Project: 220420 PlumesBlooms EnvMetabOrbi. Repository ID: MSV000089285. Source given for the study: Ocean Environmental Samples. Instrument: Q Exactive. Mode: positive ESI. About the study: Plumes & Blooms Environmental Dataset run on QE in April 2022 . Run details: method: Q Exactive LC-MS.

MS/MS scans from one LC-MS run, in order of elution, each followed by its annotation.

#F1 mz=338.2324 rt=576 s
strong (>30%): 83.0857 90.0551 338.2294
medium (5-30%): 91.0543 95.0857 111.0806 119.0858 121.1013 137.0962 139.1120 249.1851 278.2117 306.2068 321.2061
Composition C19H32NO4+; not identified further. Confidence 1.00.
Fragment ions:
338.2294: C19H32NO4+ (precursor)
321.2061: C19H29O4+
306.2068: C18H28NO3+
278.2117: C17H28NO2+
249.1851: C16H25O2+
139.1120: C9H15O+
137.0962: C9H13O+
121.1013: C9H13+
119.0858: C9H11+
111.0806: C7H11O+
95.0857: C7H11+
91.0543: C7H7+
90.0551: C3H8NO2+
83.0857: C6H11+

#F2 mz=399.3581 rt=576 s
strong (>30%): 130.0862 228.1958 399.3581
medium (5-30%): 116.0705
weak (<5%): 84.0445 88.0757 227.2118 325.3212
Ion C23H47N2O3+, likely [M+H]+ of C23H46N2O3; structure open. Confidence 0.96.
Fragment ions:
399.3581: C23H47N2O3+ (precursor)
228.1958: C13H26NO2+
130.0862: C6H12NO2+
116.0705: C5H10NO2+

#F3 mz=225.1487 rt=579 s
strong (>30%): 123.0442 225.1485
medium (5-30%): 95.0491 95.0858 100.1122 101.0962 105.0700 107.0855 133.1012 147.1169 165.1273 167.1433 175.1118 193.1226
Ion C13H21O3+, likely [M+H]+ of C13H20O3; structure open. Confidence 0.96.
Fragment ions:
225.1485: C13H21O3+ (precursor)
193.1226: C12H17O2+
175.1118: C12H15O+
167.1433: C11H19O+
165.1273: C11H17O+
147.1169: C11H15+
133.1012: C10H13+
123.0442: C7H7O2+
107.0855: C8H11+
105.0700: C8H9+
101.0962: C6H13O+
95.0858: C7H11+
95.0491: C6H7O+

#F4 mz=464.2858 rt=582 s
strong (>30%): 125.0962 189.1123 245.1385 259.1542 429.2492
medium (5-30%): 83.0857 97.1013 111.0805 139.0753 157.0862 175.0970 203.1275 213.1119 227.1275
Ion C22H42NO9+, likely [M+NH4]+ of C22H38O9; structure open. Confidence 0.96.
Ranked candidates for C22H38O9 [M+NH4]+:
COC(=O)CCCCCCCC(=O)OCC(O)COC(=O)CCCCCCCC(=O)O (in silico) 0.05
COC(=O)CCCCCCCC(=O)OC(CO)COC(=O)CCCCCCCC(=O)O (in silico) 0.04
COC(=O)CCCCCCCC(=O)OCC(CO)OC(=O)CCCCCCCC(=O)O (in silico) 0.04
none of these 0.87
Fragment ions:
429.2492: C22H37O8+
259.1542: C13H23O5+
245.1385: C12H21O5+
227.1275: C12H19O4+
213.1119: C11H17O4+
203.1275: C10H19O4+
189.1123: C9H17O4+
175.0970: C8H15O4+
157.0862: C8H13O3+
139.0753: C8H11O2+
125.0962: C8H13O+
111.0805: C7H11O+
97.1013: C7H13+
83.0857: C6H11+

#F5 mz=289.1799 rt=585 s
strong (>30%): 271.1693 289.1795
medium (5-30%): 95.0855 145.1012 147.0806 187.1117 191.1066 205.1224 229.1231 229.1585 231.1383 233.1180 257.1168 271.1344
Composition C18H25O3+; not identified further. Confidence 0.99.
Fragment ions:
289.1795: C18H25O3+ (precursor)
271.1693: C18H23O2+
233.1180: C14H17O3+
231.1383: C15H19O2+
229.1585: C16H21O+
229.1231: C15H17O2+
205.1224: C13H17O2+
191.1066: C12H15O2+
187.1117: C13H15O+
147.0806: C10H11O+
145.1012: C11H13+
95.0855: C7H11+

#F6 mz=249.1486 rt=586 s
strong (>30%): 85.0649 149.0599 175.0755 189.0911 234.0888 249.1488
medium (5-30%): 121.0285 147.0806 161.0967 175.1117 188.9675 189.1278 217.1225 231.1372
Composition C15H21O3+; not identified further. Confidence 1.00.
Fragment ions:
249.1488: C15H21O3+ (precursor)
231.1372: C15H19O2+
217.1225: C14H17O2+
189.1278: C13H17O+
189.0911: C12H13O2+
175.1117: C12H15O+
175.0755: C11H11O2+
161.0967: C11H13O+
149.0599: C9H9O2+
147.0806: C10H11O+
121.0285: C7H5O2+
85.0649: C5H9O+

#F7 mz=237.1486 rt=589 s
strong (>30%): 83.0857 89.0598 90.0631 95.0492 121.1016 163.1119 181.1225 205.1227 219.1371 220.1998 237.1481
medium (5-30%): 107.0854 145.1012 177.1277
Ion C14H21O3+, likely [M+H]+ of C14H20O3; structure open. Confidence 0.93.
Fragment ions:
237.1481: C14H21O3+ (precursor)
219.1371: C14H19O2+
205.1227: C13H17O2+
181.1225: C11H17O2+
177.1277: C12H17O+
163.1119: C11H15O+
145.1012: C11H13+
121.1016: C9H13+
107.0854: C8H11+
95.0492: C6H7O+
83.0857: C6H11+

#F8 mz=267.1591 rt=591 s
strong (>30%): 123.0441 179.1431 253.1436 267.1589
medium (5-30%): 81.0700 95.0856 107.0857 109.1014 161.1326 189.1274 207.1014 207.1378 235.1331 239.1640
Composition C15H23O4+; not identified further. Confidence 1.00.
Fragment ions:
267.1589: C15H23O4+ (precursor)
253.1436: C14H21O4+
239.1640: C14H23O3+
235.1331: C14H19O3+
207.1378: C13H19O2+
207.1014: C12H15O3+
189.1274: C13H17O+
179.1431: C12H19O+
161.1326: C12H17+
123.0441: C7H7O2+
109.1014: C8H13+
107.0857: C8H11+
95.0856: C7H11+
81.0700: C6H9+
